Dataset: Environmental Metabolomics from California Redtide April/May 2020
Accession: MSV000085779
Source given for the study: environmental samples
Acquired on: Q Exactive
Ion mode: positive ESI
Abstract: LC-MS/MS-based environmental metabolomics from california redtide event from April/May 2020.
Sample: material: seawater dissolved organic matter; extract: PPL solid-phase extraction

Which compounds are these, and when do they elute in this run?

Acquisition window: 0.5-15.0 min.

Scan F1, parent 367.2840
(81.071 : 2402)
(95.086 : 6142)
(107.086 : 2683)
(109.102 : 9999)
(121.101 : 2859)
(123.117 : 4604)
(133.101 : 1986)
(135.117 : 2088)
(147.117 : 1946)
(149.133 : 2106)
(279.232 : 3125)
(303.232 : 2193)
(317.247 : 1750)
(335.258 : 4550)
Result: Composition C22H39O4+; not identified further. Confidence 0.98. tR 653 s.
Peak formulas, by exact mass: 335.258 = C21H35O3+; 317.247 = C21H33O2+; 303.232 = C20H31O2+; 279.232 = C18H31O2+; 149.133 = C11H17+; 147.117 = C11H15+; 135.117 = C10H15+; 123.117 = C9H15+; 109.102 = C8H13+; 107.086 = C8H11+; 95.086 = C7H11+; 81.071 = C6H9+

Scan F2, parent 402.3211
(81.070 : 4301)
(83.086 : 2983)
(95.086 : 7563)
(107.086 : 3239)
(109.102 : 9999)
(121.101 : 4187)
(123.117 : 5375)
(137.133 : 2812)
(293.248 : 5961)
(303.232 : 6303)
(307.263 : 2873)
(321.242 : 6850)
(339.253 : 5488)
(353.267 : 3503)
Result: Likely formula C22H40O5 ([M+NH4]+, ion C22H44NO5+). Confidence 0.98. tR 656 s.
Peak formulas, by exact mass: 339.253 = C20H35O4+; 321.242 = C20H33O3+; 307.263 = C20H35O2+; 303.232 = C20H31O2+; 293.248 = C19H33O2+; 137.133 = C10H17+; 123.117 = C9H15+; 109.102 = C8H13+; 107.086 = C8H11+; 95.086 = C7H11+; 83.086 = C6H11+; 81.070 = C6H9+

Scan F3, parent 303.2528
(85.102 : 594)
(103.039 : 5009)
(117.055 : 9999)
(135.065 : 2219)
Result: Likely formula C17H34O4 ([M+H]+, ion C17H35O4+). Confidence 0.97. tR 669 s.
Peak formulas, by exact mass: 135.065 = C5H11O4+; 117.055 = C5H9O3+; 103.039 = C4H7O3+; 85.102 = C6H13+

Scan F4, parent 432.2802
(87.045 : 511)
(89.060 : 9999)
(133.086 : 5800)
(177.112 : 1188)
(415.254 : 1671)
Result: [M+NH4]+ of C18H38O10: Nonaethylene glycol, OCCOCCOCCOCCOCCOCCOCCOCCOCCO, or an isomer much like it. Class: Organooxygen compounds. Confidence 0.94. tR 707 s.
Peak formulas, by exact mass: 415.254 = C18H39O10+; 177.112 = C8H17O4+; 89.060 = C4H9O2+; 87.045 = C4H7O2+
Possible structures for C18H38O10 [M+NH4]+ (probability): 0.44 Nonaethylene glycol, OCCOCCOCCOCCOCCOCCOCCOCCOCCO; 0.56 not listed

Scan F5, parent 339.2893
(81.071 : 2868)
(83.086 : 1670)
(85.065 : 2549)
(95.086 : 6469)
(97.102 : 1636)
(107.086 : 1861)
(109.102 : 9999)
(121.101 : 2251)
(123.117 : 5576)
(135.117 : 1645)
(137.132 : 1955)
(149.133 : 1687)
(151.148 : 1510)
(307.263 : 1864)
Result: Composition C21H39O3+; not identified further. Confidence 0.99. tR 670 s.
Peak formulas, by exact mass: 151.148 = C11H19+; 149.133 = C11H17+; 137.132 = C10H17+; 135.117 = C10H15+; 123.117 = C9H15+; 109.102 = C8H13+; 107.086 = C8H11+; 97.102 = C7H13+; 95.086 = C7H11+; 85.065 = C5H9O+; 83.086 = C6H11+; 81.071 = C6H9+

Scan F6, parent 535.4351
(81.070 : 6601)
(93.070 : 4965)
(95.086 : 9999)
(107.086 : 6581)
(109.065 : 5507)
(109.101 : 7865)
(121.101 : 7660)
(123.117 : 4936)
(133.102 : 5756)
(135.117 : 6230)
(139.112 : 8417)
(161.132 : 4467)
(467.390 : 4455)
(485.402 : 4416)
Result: Level 3: related to the [M+H]+ ion of Panaxatriol, CC1(C)CCCC(C)(C2CCC3(C)C2C(O)CC2C4(C)CCC(O)C(C)(C)C4C(O)CC23C)O1, with +C3H6O (+58.0419 Da). (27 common, 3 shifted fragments) Formula C33H58O5, [M+H]+. The scaffold is a hypothesis. tR 677 s.
Peak formulas, by exact mass: 161.132 = C12H17+; 139.112 = C9H15O+; 135.117 = C10H15+; 123.117 = C9H15+; 109.101 = C8H13+; 107.086 = C8H11+; 95.086 = C7H11+; 93.070 = C7H9+; 81.070 = C6H9+

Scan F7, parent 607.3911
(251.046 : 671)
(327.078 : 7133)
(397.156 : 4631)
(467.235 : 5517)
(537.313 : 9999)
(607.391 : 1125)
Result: Likely formula C38H55O4P ([M+H]+, ion C38H56O4P+). Confidence 0.96. tR 727 s.
Peak formulas, by exact mass: 607.391 = C38H56O4P+ (precursor); 537.313 = C33H46O4P+; 467.235 = C28H36O4P+; 397.156 = C23H26O4P+; 327.078 = C18H16O4P+; 251.046 = C12H12O4P+
Possible structures for C38H55O4P [M+H]+ (probability): 0.11 CCC(C)(C)c1ccc(OP(=O)(Oc2ccccc2)Oc2ccc(C(C)(C)CC)cc2C(C)(C)CC)c(C(C)(C)CC)c1 (in silico); 0.05 CCC(C)(C)c1ccc(OP(=O)(Oc2ccc(C(C)(C)CC)cc2)Oc2ccc(C(C)(C)CC)cc2C(C)(C)CC)cc1 (in silico); 0.84 not listed

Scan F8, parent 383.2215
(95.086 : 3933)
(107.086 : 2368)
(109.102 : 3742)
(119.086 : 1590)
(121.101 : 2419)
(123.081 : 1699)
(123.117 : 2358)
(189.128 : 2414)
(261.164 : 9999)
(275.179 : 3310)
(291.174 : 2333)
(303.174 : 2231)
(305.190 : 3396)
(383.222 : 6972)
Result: Composition C24H31O4+; not identified further. Confidence 0.97. tR 654 s.
Peak formulas, by exact mass: 383.222 = C24H31O4+ (precursor); 305.190 = C22H25O+; 303.174 = C22H23O+; 291.174 = C21H23O+; 275.179 = C21H23+; 261.164 = C20H21+; 189.128 = C13H17O+; 123.117 = C9H15+; 119.086 = C9H11+; 109.102 = C8H13+; 107.086 = C8H11+; 95.086 = C7H11+

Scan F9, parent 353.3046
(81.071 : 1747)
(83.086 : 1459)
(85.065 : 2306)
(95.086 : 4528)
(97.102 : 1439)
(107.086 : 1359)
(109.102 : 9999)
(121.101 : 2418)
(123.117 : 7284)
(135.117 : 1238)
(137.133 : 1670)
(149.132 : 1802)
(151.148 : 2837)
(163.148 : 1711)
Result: Composition C22H41O3+; not identified further. Confidence 0.99. tR 676 s.
Peak formulas, by exact mass: 163.148 = C12H19+; 151.148 = C11H19+; 149.132 = C11H17+; 137.133 = C10H17+; 135.117 = C10H15+; 123.117 = C9H15+; 109.102 = C8H13+; 107.086 = C8H11+; 97.102 = C7H13+; 95.086 = C7H11+; 85.065 = C5H9O+; 83.086 = C6H11+; 81.071 = C6H9+

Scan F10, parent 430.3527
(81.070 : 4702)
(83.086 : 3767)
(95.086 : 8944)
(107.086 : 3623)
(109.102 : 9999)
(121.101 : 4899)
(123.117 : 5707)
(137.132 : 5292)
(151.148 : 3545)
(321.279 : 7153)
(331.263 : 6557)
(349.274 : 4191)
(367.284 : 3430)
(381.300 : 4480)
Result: Composition C24H48NO5+; not identified further. Confidence 1.00. tR 663 s.
Peak formulas, by exact mass: 381.300 = C23H41O4+; 367.284 = C22H39O4+; 349.274 = C22H37O3+; 331.263 = C22H35O2+; 321.279 = C21H37O2+; 151.148 = C11H19+; 137.132 = C10H17+; 123.117 = C9H15+; 109.102 = C8H13+; 107.086 = C8H11+; 95.086 = C7H11+; 83.086 = C6H11+; 81.070 = C6H9+

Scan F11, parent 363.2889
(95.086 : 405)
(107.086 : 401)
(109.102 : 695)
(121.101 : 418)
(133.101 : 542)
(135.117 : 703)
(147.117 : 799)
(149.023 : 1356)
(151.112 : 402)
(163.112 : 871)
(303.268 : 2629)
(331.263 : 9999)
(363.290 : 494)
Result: Composition C23H39O3+; not identified further. Confidence 1.00. tR 681 s.
Peak formulas, by exact mass: 363.290 = C23H39O3+ (precursor); 331.263 = C22H35O2+; 303.268 = C21H35O+; 163.112 = C11H15O+; 151.112 = C10H15O+; 147.117 = C11H15+; 135.117 = C10H15+; 109.102 = C8H13+; 107.086 = C8H11+; 95.086 = C7H11+

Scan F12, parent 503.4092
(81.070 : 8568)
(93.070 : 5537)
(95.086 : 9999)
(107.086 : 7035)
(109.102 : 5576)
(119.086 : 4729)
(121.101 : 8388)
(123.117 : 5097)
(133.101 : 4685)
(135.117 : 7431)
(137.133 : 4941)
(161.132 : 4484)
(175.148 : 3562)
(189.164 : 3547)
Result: Composition C32H55O4+; not identified further. Confidence 0.99. tR 685 s.
Peak formulas, by exact mass: 189.164 = C14H21+; 175.148 = C13H19+; 161.132 = C12H17+; 137.133 = C10H17+; 135.117 = C10H15+; 123.117 = C9H15+; 119.086 = C9H11+; 109.102 = C8H13+; 107.086 = C8H11+; 95.086 = C7H11+; 93.070 = C7H9+; 81.070 = C6H9+

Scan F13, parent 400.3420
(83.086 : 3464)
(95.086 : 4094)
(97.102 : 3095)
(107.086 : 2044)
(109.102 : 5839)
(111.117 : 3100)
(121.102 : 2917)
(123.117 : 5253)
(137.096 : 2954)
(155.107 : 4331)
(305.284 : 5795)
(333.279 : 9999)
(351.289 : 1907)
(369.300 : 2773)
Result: Composition C23H46NO4+; not identified further. Confidence 1.00. tR 664 s.
Peak formulas, by exact mass: 369.300 = C22H41O4+; 351.289 = C22H39O3+; 333.279 = C22H37O2+; 305.284 = C21H37O+; 155.107 = C9H15O2+; 137.096 = C9H13O+; 123.117 = C9H15+; 111.117 = C8H15+; 109.102 = C8H13+; 107.086 = C8H11+; 97.102 = C7H13+; 95.086 = C7H11+; 83.086 = C6H11+

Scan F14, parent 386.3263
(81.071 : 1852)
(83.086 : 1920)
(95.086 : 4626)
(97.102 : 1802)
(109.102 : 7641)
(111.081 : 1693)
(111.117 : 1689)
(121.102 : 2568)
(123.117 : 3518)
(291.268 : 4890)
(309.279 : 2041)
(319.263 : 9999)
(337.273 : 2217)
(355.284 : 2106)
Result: Composition C22H44NO4+; not identified further. Confidence 1.00. tR 660 s.
Peak formulas, by exact mass: 355.284 = C21H39O4+; 319.263 = C21H35O2+; 309.279 = C20H37O2+; 291.268 = C20H35O+; 123.117 = C9H15+; 111.117 = C8H15+; 111.081 = C7H11O+; 109.102 = C8H13+; 97.102 = C7H13+; 95.086 = C7H11+; 83.086 = C6H11+; 81.071 = C6H9+

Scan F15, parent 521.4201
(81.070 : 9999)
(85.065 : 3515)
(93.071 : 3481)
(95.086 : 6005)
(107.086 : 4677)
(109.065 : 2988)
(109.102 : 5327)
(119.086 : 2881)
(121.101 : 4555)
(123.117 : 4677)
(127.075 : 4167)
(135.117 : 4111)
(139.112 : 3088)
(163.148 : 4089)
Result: Best ion formula, uncertain: C32H57O5+. Confidence 0.89. tR 761 s.
Peak formulas, by exact mass: 163.148 = C12H19+; 139.112 = C9H15O+; 135.117 = C10H15+; 127.075 = C7H11O2+; 123.117 = C9H15+; 119.086 = C9H11+; 109.102 = C8H13+; 109.065 = C7H9O+; 107.086 = C8H11+; 95.086 = C7H11+; 93.071 = C7H9+; 85.065 = C5H9O+; 81.070 = C6H9+

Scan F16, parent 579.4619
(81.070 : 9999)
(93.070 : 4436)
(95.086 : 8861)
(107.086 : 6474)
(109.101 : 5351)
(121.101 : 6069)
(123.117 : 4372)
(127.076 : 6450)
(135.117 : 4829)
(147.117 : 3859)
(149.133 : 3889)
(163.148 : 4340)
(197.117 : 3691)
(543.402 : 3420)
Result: Best ion formula, uncertain: C35H63O6+. Confidence 0.82. tR 706 s.
Peak formulas, by exact mass: 197.117 = C11H17O3+; 163.148 = C12H19+; 149.133 = C11H17+; 147.117 = C11H15+; 135.117 = C10H15+; 127.076 = C7H11O2+; 123.117 = C9H15+; 109.101 = C8H13+; 107.086 = C8H11+; 95.086 = C7H11+; 93.070 = C7H9+; 81.070 = C6H9+
